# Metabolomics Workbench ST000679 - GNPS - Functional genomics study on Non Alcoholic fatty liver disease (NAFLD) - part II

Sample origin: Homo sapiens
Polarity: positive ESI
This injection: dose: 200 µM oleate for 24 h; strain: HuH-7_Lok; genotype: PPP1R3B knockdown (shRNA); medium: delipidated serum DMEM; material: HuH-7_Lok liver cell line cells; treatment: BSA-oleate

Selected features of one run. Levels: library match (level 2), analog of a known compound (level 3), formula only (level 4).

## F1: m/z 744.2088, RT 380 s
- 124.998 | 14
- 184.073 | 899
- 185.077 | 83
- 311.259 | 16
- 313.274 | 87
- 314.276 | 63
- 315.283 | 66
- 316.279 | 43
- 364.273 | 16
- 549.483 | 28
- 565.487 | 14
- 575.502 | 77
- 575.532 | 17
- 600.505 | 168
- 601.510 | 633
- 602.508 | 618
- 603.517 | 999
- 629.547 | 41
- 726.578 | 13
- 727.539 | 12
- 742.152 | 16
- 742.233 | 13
Not annotated.

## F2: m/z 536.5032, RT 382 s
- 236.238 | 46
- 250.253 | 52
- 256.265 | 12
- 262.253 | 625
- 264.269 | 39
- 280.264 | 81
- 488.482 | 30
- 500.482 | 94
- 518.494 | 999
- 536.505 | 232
Likely formula C34H65NO3 ([M+H]+, ion C34H66NO3+). Likely class: Sphingolipids. Estimated probability 1.00.
Annotated peaks: m/z 236.238 C16H30N+; m/z 250.253 C17H32N+; m/z 262.253 C18H32N+; m/z 280.264 C18H34NO+; m/z 500.482 C34H62NO+ loss of 2 H2O; m/z 518.494 C34H64NO2+ loss of H2O; m/z 536.505 C34H66NO3+ precursor

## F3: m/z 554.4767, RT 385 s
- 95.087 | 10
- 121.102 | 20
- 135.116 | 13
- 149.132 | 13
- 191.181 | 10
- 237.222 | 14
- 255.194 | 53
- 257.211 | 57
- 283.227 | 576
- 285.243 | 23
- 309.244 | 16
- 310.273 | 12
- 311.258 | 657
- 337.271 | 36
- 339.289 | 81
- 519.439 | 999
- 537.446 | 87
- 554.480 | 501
Head-group and chain ions give diacylglycerol: DG 14:1_16:1, C33H60O5, [M+NH4]+.
Annotated peaks: m/z 255.194 C15H27O3+; m/z 257.211 C15H29O3+; m/z 283.227 C17H31O3+; m/z 311.258 C19H35O3+; m/z 339.289 C21H39O3+; m/z 519.439 C33H59O4+ loss of H2O + NH3; m/z 554.480 C33H64NO5+ precursor

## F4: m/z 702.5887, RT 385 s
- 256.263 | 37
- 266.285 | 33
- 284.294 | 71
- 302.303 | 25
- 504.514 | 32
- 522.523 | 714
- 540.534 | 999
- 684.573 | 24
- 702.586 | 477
[M+H]+ of C40H79NO8. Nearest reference: HexCer 34:0;O2; the fit is partial. Compound class: hexosylceramide.
Annotated peaks: m/z 256.263 C16H34NO+; m/z 266.285 C18H36N+; m/z 284.294 C18H38NO+; m/z 504.514 C34H66NO+; m/z 522.523 C34H68NO2+; m/z 540.534 C34H70NO3+; m/z 702.586 C40H80NO8+ precursor

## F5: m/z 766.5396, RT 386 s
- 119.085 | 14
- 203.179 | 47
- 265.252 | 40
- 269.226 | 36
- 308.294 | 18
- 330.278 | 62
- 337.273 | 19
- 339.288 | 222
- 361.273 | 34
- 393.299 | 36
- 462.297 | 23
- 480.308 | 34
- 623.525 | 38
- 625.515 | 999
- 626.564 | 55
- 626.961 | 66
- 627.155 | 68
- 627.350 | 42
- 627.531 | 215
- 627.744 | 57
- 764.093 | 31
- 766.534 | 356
Level 3: PE 38:5 | C43H76NO8P | [M+H]+.
Annotated peaks: m/z 203.179 C15H23+; m/z 330.278 C22H36NO+; m/z 339.288 C21H39O3+; m/z 627.531 C41H71O4+; m/z 766.534 C43H77NO8P+ precursor

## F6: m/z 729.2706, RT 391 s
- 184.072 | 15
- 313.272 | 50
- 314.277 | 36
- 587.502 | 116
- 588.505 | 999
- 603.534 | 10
No confident match or formula.

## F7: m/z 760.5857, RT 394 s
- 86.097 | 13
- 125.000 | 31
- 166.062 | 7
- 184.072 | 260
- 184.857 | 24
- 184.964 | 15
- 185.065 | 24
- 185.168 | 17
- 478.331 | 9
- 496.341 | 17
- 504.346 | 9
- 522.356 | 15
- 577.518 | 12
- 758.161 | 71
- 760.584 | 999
Level 3: PC 34:1 | C42H82NO8P | [M+H]+.
Annotated peaks: m/z 86.097 C5H12N+; m/z 125.000 C2H6O4P+; m/z 184.072 C5H15NO4P+; m/z 496.341 C24H51NO7P+; m/z 522.356 C26H53NO7P+; m/z 577.518 C37H69O4+; m/z 760.584 C42H83NO8P+ precursor

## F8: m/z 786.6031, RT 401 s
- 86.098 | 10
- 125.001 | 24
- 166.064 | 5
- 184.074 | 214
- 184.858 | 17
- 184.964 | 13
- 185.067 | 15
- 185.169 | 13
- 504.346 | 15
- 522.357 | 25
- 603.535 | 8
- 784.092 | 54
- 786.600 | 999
Lipid: PC 36:2 (C44H84NO8P, [M+H]+).
Annotated peaks: m/z 125.001 C2H6O4P+; m/z 184.074 C5H15NO4P+; m/z 504.346 C26H51NO6P+; m/z 522.357 C26H53NO7P+; m/z 786.600 C44H85NO8P+ precursor

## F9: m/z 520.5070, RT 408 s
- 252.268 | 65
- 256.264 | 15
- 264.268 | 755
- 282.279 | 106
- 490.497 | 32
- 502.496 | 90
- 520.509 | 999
The ion is C34H66NO2+. Likely class: Sphingolipids. Estimated probability 1.00.
Annotated peaks: m/z 252.268 C17H34N+; m/z 264.268 C18H34N+; m/z 282.279 C18H36NO+; m/z 490.497 C33H64NO+ loss of CH2O; m/z 502.496 C34H64NO+ loss of H2O; m/z 520.509 C34H66NO2+ precursor

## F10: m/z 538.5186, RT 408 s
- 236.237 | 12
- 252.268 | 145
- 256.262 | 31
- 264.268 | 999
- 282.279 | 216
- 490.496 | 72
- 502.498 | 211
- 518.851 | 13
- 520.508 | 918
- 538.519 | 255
Cer 18:1;O2/16:0, C34H67NO3, [M+H]+; ceramide by its class-specific fragments.
Annotated peaks: m/z 252.268 C17H34N+; m/z 264.268 C18H34N+; m/z 282.279 C18H36NO+; m/z 490.496 C33H64NO+ loss of CH4O2; m/z 502.498 C34H64NO+ loss of 2 H2O; m/z 520.508 C34H66NO2+ loss of H2O; m/z 538.519 C34H68NO3+ precursor

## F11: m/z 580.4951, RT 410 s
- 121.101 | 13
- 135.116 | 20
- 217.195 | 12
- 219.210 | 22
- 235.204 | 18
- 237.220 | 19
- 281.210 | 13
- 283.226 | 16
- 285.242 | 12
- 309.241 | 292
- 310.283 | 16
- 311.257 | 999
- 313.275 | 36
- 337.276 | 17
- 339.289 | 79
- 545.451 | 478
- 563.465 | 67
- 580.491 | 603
diacylglycerol; DG 16:1_16:2; C35H62O5; [M+NH4]+.
Annotated peaks: m/z 309.241 C19H33O3+; m/z 311.257 C19H35O3+; m/z 339.289 C21H39O3+; m/z 563.465 C35H63O5+ loss of NH3; m/z 580.491 C35H66NO5+ precursor

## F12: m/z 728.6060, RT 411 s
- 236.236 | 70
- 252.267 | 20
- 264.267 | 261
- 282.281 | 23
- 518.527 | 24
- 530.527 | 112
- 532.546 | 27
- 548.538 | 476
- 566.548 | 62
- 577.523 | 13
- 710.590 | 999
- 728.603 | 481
Likely formula C42H81NO8 ([M+H]+, ion C42H82NO8+). Likely class: Sphingolipids. Estimated probability 0.99.
Annotated peaks: m/z 236.236 C16H30N+; m/z 264.267 C18H34N+; m/z 530.527 C36H68NO+; m/z 548.538 C36H70NO2+; m/z 566.548 C36H72NO3+; m/z 710.590 C42H80NO7+ loss of H2O; m/z 728.603 C42H82NO8+ precursor

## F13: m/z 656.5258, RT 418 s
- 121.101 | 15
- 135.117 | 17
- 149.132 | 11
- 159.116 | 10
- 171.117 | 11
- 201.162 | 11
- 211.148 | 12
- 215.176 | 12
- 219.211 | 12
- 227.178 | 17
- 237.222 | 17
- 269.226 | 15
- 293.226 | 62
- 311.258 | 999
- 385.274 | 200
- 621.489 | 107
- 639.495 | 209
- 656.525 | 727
Lipid: DG 16:1_22:6 (C41H66O5, [M+NH4]+).
Annotated peaks: m/z 293.226 C22H29+; m/z 311.258 C19H35O3+; m/z 385.274 C25H37O3+; m/z 621.489 C41H65O4+ loss of H2O + NH3; m/z 639.495 C41H67O5+ loss of NH3; m/z 656.525 C41H70NO5+ precursor

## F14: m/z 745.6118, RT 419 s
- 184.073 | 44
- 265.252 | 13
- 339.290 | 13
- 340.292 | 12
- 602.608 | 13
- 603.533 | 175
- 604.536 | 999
Unknown.

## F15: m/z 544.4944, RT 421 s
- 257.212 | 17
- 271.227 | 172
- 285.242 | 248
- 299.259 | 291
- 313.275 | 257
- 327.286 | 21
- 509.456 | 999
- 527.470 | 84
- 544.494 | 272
Fragments are those of a diacylglycerol. Mass fits DG 29:0, C32H62O5, as [M+NH4]+. Sum composition; the individual chains are not resolved.
Annotated peaks: m/z 271.227 C16H31O3+; m/z 285.242 C17H33O3+; m/z 299.259 C18H35O3+; m/z 313.275 C19H37O3+; m/z 509.456 C32H61O4+ loss of H2O + NH3; m/z 527.470 C32H63O5+ loss of NH3; m/z 544.494 C32H66NO5+ precursor

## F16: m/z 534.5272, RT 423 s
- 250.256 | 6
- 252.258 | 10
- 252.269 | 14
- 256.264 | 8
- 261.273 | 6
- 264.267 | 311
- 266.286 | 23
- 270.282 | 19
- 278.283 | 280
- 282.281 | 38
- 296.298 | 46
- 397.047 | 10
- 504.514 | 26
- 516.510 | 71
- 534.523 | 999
The ion is C35H68NO2+. Likely class: Sphingolipids. Estimated probability 1.00.
Annotated peaks: m/z 252.269 C17H34N+; m/z 264.267 C18H34N+; m/z 278.283 C19H36N+; m/z 504.514 C34H66NO+ loss of CH2O; m/z 516.510 C35H66NO+ loss of H2O; m/z 534.523 C35H68NO2+ precursor

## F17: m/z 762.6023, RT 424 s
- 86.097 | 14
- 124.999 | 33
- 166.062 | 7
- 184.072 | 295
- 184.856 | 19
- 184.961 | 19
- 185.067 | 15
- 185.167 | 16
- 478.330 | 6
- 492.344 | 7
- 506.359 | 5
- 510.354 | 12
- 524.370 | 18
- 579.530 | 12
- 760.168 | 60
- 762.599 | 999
PC 34:0, C42H84NO8P, [M+H]+; phosphatidylcholine by its class-specific fragments.
Annotated peaks: m/z 86.097 C5H12N+; m/z 124.999 C2H6O4P+; m/z 184.072 C5H15NO4P+; m/z 524.370 C26H55NO7P+; m/z 579.530 C37H71O4+; m/z 762.599 C42H85NO8P+ precursor

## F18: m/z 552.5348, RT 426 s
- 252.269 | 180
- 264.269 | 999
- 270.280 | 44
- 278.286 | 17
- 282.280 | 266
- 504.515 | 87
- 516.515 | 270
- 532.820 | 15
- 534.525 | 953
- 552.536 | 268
Head-group and chain ions give ceramide: Cer 18:1;O2/17:0, C35H69NO3, [M+H]+.
Annotated peaks: m/z 252.269 C17H34N+; m/z 264.269 C18H34N+; m/z 270.280 C17H36NO+; m/z 282.280 C18H36NO+; m/z 504.515 C34H66NO+ loss of CH4O2; m/z 516.515 C35H66NO+ loss of 2 H2O; m/z 534.525 C35H68NO2+ loss of H2O; m/z 552.536 C35H70NO3+ precursor

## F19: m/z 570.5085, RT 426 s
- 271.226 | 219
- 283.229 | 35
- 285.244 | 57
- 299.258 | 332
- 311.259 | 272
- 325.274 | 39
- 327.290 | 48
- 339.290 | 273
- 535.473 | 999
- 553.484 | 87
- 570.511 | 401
Fragments are those of a diacylglycerol. Mass fits DG 31:1, C34H64O5, as [M+NH4]+.
Annotated peaks: m/z 271.226 C16H31O3+; m/z 285.244 C17H33O3+; m/z 299.258 C18H35O3+; m/z 311.259 C19H35O3+; m/z 327.290 C20H39O3+; m/z 339.290 C21H39O3+; m/z 535.473 C34H63O4+ loss of H2O + NH3; m/z 553.484 C34H65O5+ loss of NH3; m/z 570.511 C34H68NO5+ precursor

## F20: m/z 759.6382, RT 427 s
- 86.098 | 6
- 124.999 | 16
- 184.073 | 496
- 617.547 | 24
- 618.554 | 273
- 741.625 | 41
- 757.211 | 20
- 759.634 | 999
Fragments are those of a sphingomyelin. Mass fits SM 38:1;O2, C43H87N2O6P, as [M+H]+.
Annotated peaks: m/z 184.073 C5H15NO4P+; m/z 741.625 C43H86N2O5P+ loss of H2O; m/z 759.634 C43H88N2O6P+ precursor

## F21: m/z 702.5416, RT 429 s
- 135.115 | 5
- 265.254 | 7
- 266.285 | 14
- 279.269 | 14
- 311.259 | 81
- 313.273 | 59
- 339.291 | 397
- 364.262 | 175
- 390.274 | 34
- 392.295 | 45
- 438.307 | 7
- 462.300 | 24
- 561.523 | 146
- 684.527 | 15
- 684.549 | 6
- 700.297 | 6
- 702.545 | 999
Likely formula C39H76NO7P ([M+H]+, ion C39H77NO7P+). Likely class: Glycerophospholipids. Estimated probability 1.00.
Annotated peaks: m/z 311.259 C19H35O3+; m/z 313.273 C19H37O3+; m/z 339.291 C21H39O3+; m/z 390.274 C20H41NO4P+; m/z 462.300 C23H45NO6P+; m/z 561.523 C37H69O3+; m/z 702.545 C39H77NO7P+ precursor

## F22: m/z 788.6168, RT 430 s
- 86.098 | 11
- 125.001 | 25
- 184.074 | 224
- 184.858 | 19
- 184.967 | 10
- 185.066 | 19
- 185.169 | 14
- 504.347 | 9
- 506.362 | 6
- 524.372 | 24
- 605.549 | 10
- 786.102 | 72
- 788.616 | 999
phosphatidylcholine; PC 36:1; C44H86NO8P; [M+H]+. Sum composition; the individual chains are not resolved.
Annotated peaks: m/z 125.001 C2H6O4P+; m/z 184.074 C5H15NO4P+; m/z 524.372 C26H55NO7P+; m/z 605.549 C39H73O4+; m/z 788.616 C44H87NO8P+ precursor

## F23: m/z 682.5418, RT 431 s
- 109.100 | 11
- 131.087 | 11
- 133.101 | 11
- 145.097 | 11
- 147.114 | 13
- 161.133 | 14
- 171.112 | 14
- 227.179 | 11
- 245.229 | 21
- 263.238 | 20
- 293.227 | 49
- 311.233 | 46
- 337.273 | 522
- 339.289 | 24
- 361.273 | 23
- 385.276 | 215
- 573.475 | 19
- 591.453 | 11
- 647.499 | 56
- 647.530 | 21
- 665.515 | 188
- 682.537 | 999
Lipid: DG 18:2_22:6 (C43H68O5, [M+NH4]+). Double-bond positions are not determined.
Annotated peaks: m/z 293.227 C22H29+; m/z 337.273 C21H37O3+; m/z 339.289 C21H39O3+; m/z 361.273 C23H37O3+; m/z 385.276 C25H37O3+; m/z 647.499 C43H67O4+ loss of H2O + NH3; m/z 665.515 C43H69O5+ loss of NH3; m/z 682.537 C43H72NO5+ precursor

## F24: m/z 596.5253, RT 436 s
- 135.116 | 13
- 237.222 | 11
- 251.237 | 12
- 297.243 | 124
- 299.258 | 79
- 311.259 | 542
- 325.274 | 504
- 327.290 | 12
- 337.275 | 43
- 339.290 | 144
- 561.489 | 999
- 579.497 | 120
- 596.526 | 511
Head-group and chain ions give diacylglycerol: DG 16:1_17:1, C36H66O5, [M+NH4]+. Chain lengths come from the fragments; sn-positions and double-bond positions are open.
Annotated peaks: m/z 297.243 C18H33O3+; m/z 299.258 C18H35O3+; m/z 311.259 C19H35O3+; m/z 325.274 C20H37O3+; m/z 337.275 C21H37O3+; m/z 339.290 C21H39O3+; m/z 561.489 C36H65O4+ loss of H2O + NH3; m/z 579.497 C36H67O5+ loss of NH3; m/z 596.526 C36H70NO5+ precursor

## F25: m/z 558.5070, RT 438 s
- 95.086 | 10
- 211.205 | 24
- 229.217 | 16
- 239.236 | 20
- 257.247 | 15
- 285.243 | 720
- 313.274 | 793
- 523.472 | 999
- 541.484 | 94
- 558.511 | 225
Lipid: DG 14:0_16:0 (C33H64O5, [M+NH4]+).
Annotated peaks: m/z 285.243 C17H33O3+; m/z 313.274 C19H37O3+; m/z 523.472 C33H63O4+ loss of H2O + NH3; m/z 541.484 C33H65O5+ loss of NH3; m/z 558.511 C33H68NO5+ precursor
